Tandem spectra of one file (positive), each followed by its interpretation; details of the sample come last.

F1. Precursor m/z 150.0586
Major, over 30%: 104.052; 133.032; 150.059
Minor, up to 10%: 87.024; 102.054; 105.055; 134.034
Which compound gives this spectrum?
Composition C5H12NO2S+; not identified further. Likely class: Carboxylic acids and derivatives. Confidence 1.00. RT 0.4 min.
Peak formulas, by exact mass: m/z 104.052 C4H10NS+; m/z 133.032 C5H9O2S+; m/z 150.059 C5H12NO2S+ precursor

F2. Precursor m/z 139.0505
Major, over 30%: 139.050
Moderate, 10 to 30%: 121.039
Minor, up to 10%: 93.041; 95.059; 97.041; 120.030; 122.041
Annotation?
Level 2: Urocanic acid | C6H6N2O2 | [M+H]+ | O=C(O)C=Cc1c[nH]cn1. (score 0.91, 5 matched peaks). RT 0.4 min.
Peak formulas, by exact mass: m/z 121.039 C6H5N2O+; m/z 139.050 C6H7N2O2+ precursor

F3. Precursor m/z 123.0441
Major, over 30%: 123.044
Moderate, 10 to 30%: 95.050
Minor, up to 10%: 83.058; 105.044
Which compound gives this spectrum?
Composition C7H7O2+; not identified further. May be an in-source fragment. Confidence 0.92. RT 0.6 min.
Peak formulas, by exact mass: m/z 95.050 C6H7O+; m/z 123.044 C7H7O2+ precursor

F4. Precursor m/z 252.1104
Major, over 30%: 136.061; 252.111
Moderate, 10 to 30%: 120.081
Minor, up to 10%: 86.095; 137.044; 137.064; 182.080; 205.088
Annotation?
C10H14N5O3+; most likely C10H13N5O3 as [M+H]+. No structure assigned. Confidence 0.97. RT 1.1 min.
Possible structures for C10H13N5O3 [M+H]+ (probability): cordycepin, Nc1ncnc2c1ncn2C1OC(CO)CC1O: 0.30; Deoxyadenosine, Nc1ncnc2c1ncn2C1CC(O)C(CO)O1: 0.06; 5'-deoxyadenosine, CC1OC(n2cnc3c(N)ncnc32)C(O)C1O: 0.04; not listed: 0.60
Peak formulas, by exact mass: m/z 120.081 C8H10N+; m/z 136.061 C5H6N5+; m/z 252.111 C10H14N5O3+ precursor

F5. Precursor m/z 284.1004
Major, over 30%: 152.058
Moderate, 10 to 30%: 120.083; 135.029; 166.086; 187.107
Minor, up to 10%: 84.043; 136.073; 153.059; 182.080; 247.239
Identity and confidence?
C10H14N5O5+; most likely C10H13N5O5 as [M+H]+. No structure assigned. Confidence 0.98. RT 1.1 min.
Possible structures for C10H13N5O5 [M+H]+ (probability): Crotonoside, Nc1nc(O)nc2c1ncn2C1OC(CO)C(O)C1O: 0.09; Guanosine, Nc1nc2c(ncn2C2OC(CO)C(O)C2O)c(=O)[nH]1: 0.04; not listed: 0.87
Peak formulas, by exact mass: m/z 84.043 C4H6NO+; m/z 135.029 C4H7O5+

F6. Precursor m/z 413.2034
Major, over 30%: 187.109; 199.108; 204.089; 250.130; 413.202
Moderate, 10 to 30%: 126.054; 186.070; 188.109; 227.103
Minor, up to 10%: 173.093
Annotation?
C18H29N4O7+; most likely C18H28N4O7 as [M+H]+. No structure assigned. Confidence 0.94. RT 1.6 min.
Possible structures for C18H28N4O7 [M+H]+ (probability): CC(NC(=O)C1CCCN1C(=O)C(CCC(=O)O)NC(=O)C1CCCN1)C(=O)O (in silico): 0.16; not listed: 0.84
Peak formulas, by exact mass: m/z 126.054 C4H6N4O+•; m/z 173.093 C7H13N2O3+; m/z 187.109 C11H13N3+•; m/z 199.108 C9H15N2O3+; m/z 204.089 C11H12N2O2+•; m/z 227.103 C10H15N2O4+; m/z 250.130 C13H18N2O3+•; m/z 413.202 C18H29N4O7+ precursor

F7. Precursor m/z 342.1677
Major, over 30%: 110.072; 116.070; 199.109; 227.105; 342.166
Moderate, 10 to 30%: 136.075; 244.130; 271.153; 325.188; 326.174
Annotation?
C15H24N3O6+; most likely C15H23N3O6 as [M+H]+. No structure assigned. Confidence 0.91. RT 1.6 min.
Possible structures for C15H23N3O6 [M+H]+ (probability): Pro-Glu-Pro, O=C(O)CCC(NC(=O)C1CCCN1)C(=O)N1CCCC1C(=O)O: 0.24; not listed: 0.76
Peak formulas, by exact mass: m/z 110.072 C5H8N3+; m/z 116.070 C5H10NO2+; m/z 136.075 C8H10NO+; m/z 199.109 C9H15N2O3+; m/z 227.105 C13H13N3O+•; m/z 271.153 C14H23O5+; m/z 342.166 C15H24N3O6+ precursor

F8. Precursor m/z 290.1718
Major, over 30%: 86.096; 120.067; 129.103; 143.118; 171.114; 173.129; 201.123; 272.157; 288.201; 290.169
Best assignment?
C12H24N3O5+; most likely C12H23N3O5 as [M+H]+. No structure assigned. Confidence 0.94. RT 1.6 min.
Peak formulas, by exact mass: m/z 86.096 C5H12N+; m/z 129.103 C6H13N2O+; m/z 143.118 C7H15N2O+; m/z 171.114 C8H15N2O2+; m/z 173.129 C8H17N2O2+; m/z 201.123 C9H17N2O3+; m/z 290.169 C12H24N3O5+ precursor

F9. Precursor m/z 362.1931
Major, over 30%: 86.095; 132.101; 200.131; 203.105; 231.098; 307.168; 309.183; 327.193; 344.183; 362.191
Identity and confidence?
C15H28N3O7+; most likely C15H27N3O7 as [M+H]+. No structure assigned. Confidence 0.90. RT 2.0 min.
Peak formulas, by exact mass: m/z 86.095 C5H12N+; m/z 132.101 C6H14NO2+; m/z 200.131 C13H16N2+•; m/z 231.098 C9H15N2O5+; m/z 344.183 C15H26N3O6+; m/z 362.191 C15H28N3O7+ precursor

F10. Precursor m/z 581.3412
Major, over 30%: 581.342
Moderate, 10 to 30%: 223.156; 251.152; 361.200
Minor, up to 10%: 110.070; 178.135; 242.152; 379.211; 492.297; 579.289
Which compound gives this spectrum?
C26H45N8O7+; most likely C26H44N8O7 as [M+H]+. No structure assigned. Confidence 0.96. RT 2.3 min.
Peak formulas, by exact mass: m/z 110.070 C5H8N3+; m/z 178.135 C10H16N3+; m/z 223.156 C11H19N4O+; m/z 581.342 C26H45N8O7+ precursor

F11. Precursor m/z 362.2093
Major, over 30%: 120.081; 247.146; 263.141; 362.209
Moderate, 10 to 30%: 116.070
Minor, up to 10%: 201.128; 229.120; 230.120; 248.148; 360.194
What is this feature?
C19H28N3O4+; most likely C19H27N3O4 as [M+H]+. No structure assigned. Confidence 0.98. RT 2.6 min.
Peak formulas, by exact mass: m/z 116.070 C5H10NO2+; m/z 120.081 C8H10N+; m/z 201.128 C14H17O+; m/z 229.120 C13H15N3O+•; m/z 247.146 C14H19N2O2+; m/z 263.141 C14H19N2O3+; m/z 362.209 C19H28N3O4+ precursor

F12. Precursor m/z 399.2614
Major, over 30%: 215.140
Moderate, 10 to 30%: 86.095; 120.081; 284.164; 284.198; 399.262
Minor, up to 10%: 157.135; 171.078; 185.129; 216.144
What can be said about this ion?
C19H35N4O5+; most likely C19H34N4O5 as [M+H]+. No structure assigned. Likely class: Polypeptides. Confidence 0.94. RT 2.6 min.
Possible structures for C19H34N4O5 [M+H]+ (probability): CCC(C)C(N)C(=O)NC(C)C(=O)NC(C(=O)N1CCCC1C(=O)O)C(C)C: 0.09; CCC(C)C(NC(=O)C(C)N)C(=O)N1CCCC1C(=O)NC(C(=O)O)C(C)C (in silico): 0.04; not listed: 0.87
Peak formulas, by exact mass: m/z 86.095 C5H12N+; m/z 120.081 C8H10N+; m/z 185.129 C9H17N2O2+; m/z 215.140 C10H19N2O3+; m/z 284.164 C18H22NO2+; m/z 284.198 C14H26N3O3+; m/z 399.262 C19H35N4O5+ precursor

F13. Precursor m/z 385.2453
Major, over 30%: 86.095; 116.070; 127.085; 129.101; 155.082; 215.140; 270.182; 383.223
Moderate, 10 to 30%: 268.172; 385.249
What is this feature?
C18H33N4O5+; most likely C18H32N4O5 as [M+H]+. No structure assigned. Confidence 0.93. RT 2.7 min.
Peak formulas, by exact mass: m/z 116.070 C5H10NO2+; m/z 155.082 C7H11N2O2+; m/z 215.140 C10H19N2O3+

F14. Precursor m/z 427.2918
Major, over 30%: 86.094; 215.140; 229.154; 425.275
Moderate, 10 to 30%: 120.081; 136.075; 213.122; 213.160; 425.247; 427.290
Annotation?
C21H39N4O5+; most likely C21H38N4O5 as [M+H]+. No structure assigned. Confidence 0.95. RT 2.8 min.
Peak formulas, by exact mass: m/z 120.081 C8H10N+; m/z 136.075 C8H10NO+; m/z 213.122 C10H17N2O3+; m/z 213.160 C11H21N2O2+; m/z 215.140 C10H19N2O3+; m/z 229.154 C11H21N2O3+; m/z 427.290 C21H39N4O5+ precursor

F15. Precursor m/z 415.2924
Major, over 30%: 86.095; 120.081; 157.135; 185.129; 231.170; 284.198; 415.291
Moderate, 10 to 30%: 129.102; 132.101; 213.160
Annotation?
C20H39N4O5+; most likely C20H38N4O5 as [M+H]+. No structure assigned. Likely class: Polypeptides. Confidence 0.96. RT 3.2 min.
Peak formulas, by exact mass: m/z 86.095 C5H12N+; m/z 120.081 C8H10N+; m/z 129.102 C6H13N2O+; m/z 185.129 C9H17N2O2+; m/z 213.160 C11H21N2O2+; m/z 231.170 C11H23N2O3+; m/z 284.198 C14H26N3O3+; m/z 415.291 C20H39N4O5+ precursor

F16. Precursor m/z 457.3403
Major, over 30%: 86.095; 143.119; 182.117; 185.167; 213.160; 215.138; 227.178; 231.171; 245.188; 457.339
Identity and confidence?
C23H45N4O5+; most likely C23H44N4O5 as [M+H]+. No structure assigned. Confidence 0.93. RT 3.6 min.
Peak formulas, by exact mass: m/z 86.095 C5H12N+; m/z 143.119 C7H15N2O+; m/z 182.117 C10H16NO2+; m/z 213.160 C11H21N2O2+; m/z 215.138 C10H19N2O3+; m/z 231.171 C11H23N2O3+; m/z 245.188 C15H23N3+•; m/z 457.339 C23H45N4O5+ precursor

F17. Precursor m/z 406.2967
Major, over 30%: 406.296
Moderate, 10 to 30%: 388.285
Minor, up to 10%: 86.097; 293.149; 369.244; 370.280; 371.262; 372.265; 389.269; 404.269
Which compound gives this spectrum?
Composition C24H40NO4+; not identified further. Confidence 0.93. RT 4.0 min.
Peak formulas, by exact mass: m/z 86.097 C5H12N+; m/z 372.265 C24H36O3+•; m/z 388.285 C24H38NO3+; m/z 389.269 C24H37O4+; m/z 406.296 C24H40NO4+ precursor

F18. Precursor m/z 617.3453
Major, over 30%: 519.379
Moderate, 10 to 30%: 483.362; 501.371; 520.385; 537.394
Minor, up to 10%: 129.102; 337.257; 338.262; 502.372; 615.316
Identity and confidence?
C30H53N2O9S+; most likely C30H52N2O9S as [M+H]+. No structure assigned. Likely class: Steroids and steroid derivatives. Confidence 0.95. RT 4.2 min.
Possible structures for C30H52N2O9S [M+H]+ (probability): CC(CCC(=O)NC(CCCCN)C(=O)O)C1CCC2C3C(O)CC4CC(OS(=O)(=O)O)CCC4(C)C3CC(O)C12C (in silico): 0.11; not listed: 0.89
Peak formulas, by exact mass: m/z 129.102 C6H13N2O+; m/z 501.371 C27H53N2O4S+; m/z 519.379 C30H51N2O5+; m/z 537.394 C30H53N2O6+

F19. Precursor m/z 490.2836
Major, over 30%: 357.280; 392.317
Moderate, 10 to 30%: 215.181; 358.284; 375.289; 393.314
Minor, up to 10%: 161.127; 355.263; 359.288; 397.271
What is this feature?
Composition C24H44NO7S+; not identified further. Confidence 0.92. RT 5.6 min.
Peak formulas, by exact mass: m/z 357.280 C21H41O2S+; m/z 392.317 C24H42NO3+

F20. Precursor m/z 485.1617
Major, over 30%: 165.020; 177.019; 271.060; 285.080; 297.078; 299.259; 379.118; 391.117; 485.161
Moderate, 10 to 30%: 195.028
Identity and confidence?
C29H25O7+; most likely C29H24O7 as [M+H]+. No structure assigned. Confidence 0.97. RT 6.9 min.
Peak formulas, by exact mass: m/z 177.019 C9H5O4+; m/z 195.028 C9H7O5+; m/z 271.060 C15H11O5+; m/z 379.118 C22H19O6+; m/z 391.117 C23H19O6+; m/z 485.161 C29H25O7+ precursor

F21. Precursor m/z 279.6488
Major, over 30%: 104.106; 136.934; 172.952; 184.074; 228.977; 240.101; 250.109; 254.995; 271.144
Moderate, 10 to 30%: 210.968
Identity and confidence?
Unassigned. RT 7.3 min.

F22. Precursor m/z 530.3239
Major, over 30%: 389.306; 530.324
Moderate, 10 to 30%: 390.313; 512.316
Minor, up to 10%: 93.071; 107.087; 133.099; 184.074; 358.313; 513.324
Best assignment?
Composition C27H49NO7P+; not identified further. Confidence 1.00. RT 8.0 min.
Peak formulas, by exact mass: m/z 93.071 C7H9+; m/z 107.087 C8H11+; m/z 184.074 C5H15NO4P+; m/z 389.306 C25H41O3+; m/z 390.313 C21H45NO3P+; m/z 512.316 C27H47NO6P+; m/z 530.324 C27H49NO7P+ precursor

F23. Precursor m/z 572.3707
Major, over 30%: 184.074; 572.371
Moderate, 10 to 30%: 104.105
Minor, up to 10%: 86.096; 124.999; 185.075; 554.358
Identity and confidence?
Lipid LPC 22:4 (C30H54NO7P, [M+H]+), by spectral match. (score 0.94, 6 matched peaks). RT 8.0 min.
Peak formulas, by exact mass: m/z 124.999 C2H6O4P+; m/z 184.074 C5H15NO4P+; m/z 554.358 C30H53NO6P+; m/z 572.371 C30H55NO7P+ precursor

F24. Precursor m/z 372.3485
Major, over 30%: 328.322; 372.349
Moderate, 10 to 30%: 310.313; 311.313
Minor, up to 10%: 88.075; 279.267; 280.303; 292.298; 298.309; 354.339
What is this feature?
Composition C22H46NO3+; not identified further. Confidence 0.97. RT 8.3 min.
Peak formulas, by exact mass: m/z 88.075 C4H10NO+; m/z 279.267 C19H35O+; m/z 292.298 C20H38N+; m/z 298.309 C19H40NO+; m/z 328.322 C20H42NO2+; m/z 372.349 C22H46NO3+ precursor

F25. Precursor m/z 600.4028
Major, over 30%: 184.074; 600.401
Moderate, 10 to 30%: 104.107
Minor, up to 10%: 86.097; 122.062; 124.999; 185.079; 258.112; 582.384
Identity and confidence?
Level 3: LPC 24:4 | C32H58NO7P | [M+H]+. RT 8.7 min.
Peak formulas, by exact mass: m/z 86.097 C5H12N+; m/z 104.107 C5H14NO+; m/z 184.074 C5H15NO4P+; m/z 258.112 C15H16NO3+; m/z 600.401 C32H59NO7P+ precursor

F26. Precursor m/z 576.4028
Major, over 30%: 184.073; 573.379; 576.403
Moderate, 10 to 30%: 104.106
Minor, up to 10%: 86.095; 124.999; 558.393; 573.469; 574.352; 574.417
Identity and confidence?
Lipid: LPC 22:2 (C30H58NO7P, [M+H]+). RT 9.0 min.
Peak formulas, by exact mass: m/z 104.106 C5H14NO+; m/z 124.999 C2H6O4P+; m/z 184.073 C5H15NO4P+; m/z 558.393 C30H57NO6P+; m/z 576.403 C30H59NO7P+ precursor

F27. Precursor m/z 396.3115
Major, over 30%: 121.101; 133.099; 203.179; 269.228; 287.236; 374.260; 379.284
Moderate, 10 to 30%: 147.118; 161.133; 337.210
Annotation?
Composition C23H42NO4+; not identified further. Confidence 0.94. RT 9.1 min.
Peak formulas, by exact mass: m/z 121.101 C9H13+; m/z 161.133 C12H17+; m/z 203.179 C15H23+; m/z 269.228 C20H29+; m/z 287.236 C20H31O+; m/z 379.284 C23H39O4+

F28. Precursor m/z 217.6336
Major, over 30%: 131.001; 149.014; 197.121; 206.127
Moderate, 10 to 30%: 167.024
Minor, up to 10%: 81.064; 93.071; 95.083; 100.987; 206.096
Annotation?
Unassigned. RT 9.2 min.

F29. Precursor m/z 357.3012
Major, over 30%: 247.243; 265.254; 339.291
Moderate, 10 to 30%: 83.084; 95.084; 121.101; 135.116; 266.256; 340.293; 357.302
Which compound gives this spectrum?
Composition C21H41O4+; not identified further. Likely class: Glycerolipids. Confidence 1.00. RT 9.7 min.
Peak formulas, by exact mass: m/z 121.101 C9H13+; m/z 135.116 C10H15+; m/z 247.243 C18H31+; m/z 265.254 C18H33O+; m/z 339.291 C21H39O3+; m/z 357.302 C21H41O4+ precursor

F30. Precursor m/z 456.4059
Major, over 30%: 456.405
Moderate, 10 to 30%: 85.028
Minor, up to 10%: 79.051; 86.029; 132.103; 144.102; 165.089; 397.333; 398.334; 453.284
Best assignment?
acylcarnitine; CAR 20:0; C27H53NO4; [M+H]+. RT 9.8 min.
Peak formulas, by exact mass: m/z 85.028 C4H5O2+; m/z 144.102 C7H14NO2+; m/z 397.333 C24H45O4+; m/z 456.405 C27H54NO4+ precursor

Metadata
Source: Mus musculus
MS platform: maXis
Preparation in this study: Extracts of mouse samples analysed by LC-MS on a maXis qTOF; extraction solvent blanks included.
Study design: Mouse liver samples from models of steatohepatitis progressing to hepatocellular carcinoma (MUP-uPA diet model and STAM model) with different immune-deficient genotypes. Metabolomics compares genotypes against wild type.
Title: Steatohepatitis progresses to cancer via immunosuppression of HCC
Tags: HCC, NAFLD, NASH
